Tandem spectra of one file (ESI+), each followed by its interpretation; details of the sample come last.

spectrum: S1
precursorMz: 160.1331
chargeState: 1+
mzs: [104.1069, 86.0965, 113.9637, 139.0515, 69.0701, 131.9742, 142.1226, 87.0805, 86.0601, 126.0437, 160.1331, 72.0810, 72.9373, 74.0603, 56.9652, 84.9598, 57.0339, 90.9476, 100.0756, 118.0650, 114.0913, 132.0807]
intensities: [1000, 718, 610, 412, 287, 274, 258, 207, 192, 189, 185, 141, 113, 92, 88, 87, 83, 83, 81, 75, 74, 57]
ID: Ion formula C8H18NO2+; adduct and structure open. Estimated probability 1.00. Eluted at 0.9 min.
Annotated peaks: 160.1331: precursor; 142.1226: C8H16NO+ (loss of H2O); 114.0913: C6H12NO+ (loss of C2H6O); 104.1069: C5H14NO+ (loss of C3H4O); 100.0756: C5H10NO+ (loss of C3H8O); 87.0805: C5H11O+ (loss of C3H7NO); 86.0965: C5H12N+ (loss of C3H6O2); 86.0601: C4H8NO+ (loss of C4H10O); 74.0603: C3H8NO+ (loss of C5H10O); 72.0810: C4H10N+ (loss of C4H8O2); 69.0701: C5H9+ (loss of C3H9NO2); 57.0339: C3H5O+ (loss of C5H13NO)

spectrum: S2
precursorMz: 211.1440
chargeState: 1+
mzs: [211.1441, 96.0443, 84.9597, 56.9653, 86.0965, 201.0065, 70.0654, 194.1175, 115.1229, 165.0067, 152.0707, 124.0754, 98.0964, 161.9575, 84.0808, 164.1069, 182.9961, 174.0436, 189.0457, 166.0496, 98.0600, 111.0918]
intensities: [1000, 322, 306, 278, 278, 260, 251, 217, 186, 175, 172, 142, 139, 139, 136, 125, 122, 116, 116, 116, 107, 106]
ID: Ion formula C11H19N2O2+; adduct and structure open. Estimated probability 0.96. Eluted at 0.9 min.
Annotated peaks: 211.1441: precursor; 194.1175: C11H16NO2+ (loss of NH3); 164.1069: C10H14NO+ (loss of CH5NO); 152.0707: C8H10NO2+ (loss of C3H9N); 124.0754: C7H10NO+ (loss of C4H9NO); 115.1229: C6H15N2+ (loss of C5H4O2); 111.0918: C6H11N2+ (loss of C5H8O2); 98.0964: C6H12N+ (loss of C5H7NO2); 98.0600: C5H8NO+ (loss of C6H11NO); 96.0443: C5H6NO+ (loss of C6H13NO); 86.0965: C5H12N+ (loss of C6H7NO2); 84.0808: C5H10N+ (loss of C6H9NO2); 70.0654: C4H8N+ (loss of C7H11NO2)

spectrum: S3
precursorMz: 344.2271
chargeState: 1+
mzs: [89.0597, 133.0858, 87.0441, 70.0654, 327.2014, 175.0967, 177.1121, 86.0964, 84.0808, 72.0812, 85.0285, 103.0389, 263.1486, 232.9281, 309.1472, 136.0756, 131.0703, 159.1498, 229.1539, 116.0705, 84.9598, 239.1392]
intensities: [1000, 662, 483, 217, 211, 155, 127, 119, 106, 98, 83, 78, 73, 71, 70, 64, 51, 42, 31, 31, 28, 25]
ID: Ion formula C14H34NO8+; adduct and structure open. Likely class: Organooxygen compounds. Estimated probability 1.00. Eluted at 0.9 min.
Annotated peaks: 327.2014: C14H31O8+ (loss of NH3); 263.1486: C12H23O6+ (loss of C2H11NO2); 177.1121: C8H17O4+ (loss of C6H17NO4); 175.0967: C8H15O4+ (loss of C6H19NO4); 131.0703: C6H11O3+; 103.0389: C4H7O3+; 89.0597: C4H9O2+; 87.0441: C4H7O2+; 85.0285: C4H5O2+

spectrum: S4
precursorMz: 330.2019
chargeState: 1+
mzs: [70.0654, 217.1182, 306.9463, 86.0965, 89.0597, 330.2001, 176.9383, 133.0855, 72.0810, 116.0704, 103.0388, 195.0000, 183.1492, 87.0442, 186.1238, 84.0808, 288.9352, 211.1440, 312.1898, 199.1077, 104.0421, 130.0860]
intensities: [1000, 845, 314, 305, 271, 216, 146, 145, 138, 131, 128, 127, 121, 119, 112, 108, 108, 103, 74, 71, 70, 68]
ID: Ion C15H28N3O5+, likely [M+H]+ of C15H27N3O5; structure open. Estimated probability 0.94. Eluted at 0.9 min.
Annotated peaks: 330.2001: precursor; 217.1182: C9H17N2O4+ (loss of C6H11NO); 211.1440: C11H19N2O2+ (loss of C4H9NO3); 199.1077: C9H15N2O3+ (loss of C6H13NO2); 186.1238: C8H16N3O2+ (loss of C7H12O3); 183.1492: C10H19N2O+ (loss of C5H9NO4); 130.0860: C6H12NO2+; 116.0704: C5H10NO2+; 103.0388: C4H7O3+; 89.0597: C4H9O2+; 87.0442: C4H7O2+; 86.0965: C5H12N+; 84.0808: C5H10N+; 72.0810: C4H10N+; 70.0654: C4H8N+

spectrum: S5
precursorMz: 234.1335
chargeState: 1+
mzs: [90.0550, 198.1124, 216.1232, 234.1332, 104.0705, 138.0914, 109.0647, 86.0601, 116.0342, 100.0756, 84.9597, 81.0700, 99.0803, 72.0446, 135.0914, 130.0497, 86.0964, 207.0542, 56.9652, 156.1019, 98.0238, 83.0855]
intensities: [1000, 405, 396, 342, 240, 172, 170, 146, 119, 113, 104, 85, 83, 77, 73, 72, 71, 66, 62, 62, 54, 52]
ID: Ion C10H20NO5+, likely [M+H]+ of C10H19NO5; structure open. Estimated probability 0.97. Eluted at 0.9 min.
Annotated peaks: 234.1332: precursor; 216.1232: C10H18NO4+ (loss of H2O); 198.1124: C10H16NO3+ (loss of 2 H2O); 156.1019: C8H14NO2+ (loss of C2H6O3); 138.0914: C8H12NO+ (loss of C2H8O4); 130.0497: C5H8NO3+ (loss of C5H12O2); 116.0342: C4H6NO3+ (loss of C6H14O2); 109.0647: C7H9O+ (loss of C3H11NO4); 104.0705: C4H10NO2+ (loss of C6H10O3); 100.0756: C5H10NO+ (loss of C5H10O4); 99.0803: C6H11O+ (loss of C4H9NO4); 98.0238: C4H4NO2+ (loss of C6H16O3); 90.0550: C3H8NO2+ (loss of C7H12O3); 86.0964: C5H12N+ (loss of C5H8O5); 86.0601: C4H8NO+ (loss of C6H12O4); 83.0855: C6H11+ (loss of C4H9NO5); 81.0700: C6H9+ (loss of C4H11NO5); 72.0446: C3H6NO+ (loss of C7H14O4)
Chance of each structure for C10H19NO5 [M+H]+: CC(O)C(C)(C)C(O)C(=O)NCCC(=O)O (17%); none of these (83%)

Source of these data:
Organism or sample type: Homo sapiens
MS platform: Q Exactive
Study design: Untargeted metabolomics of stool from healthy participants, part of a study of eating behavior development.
Clinical group: healthy
Extract: ethanol-water (9:1)
Method: C18 RP-UHPLC, Q Exactive, positive mode
Material: stool
Project: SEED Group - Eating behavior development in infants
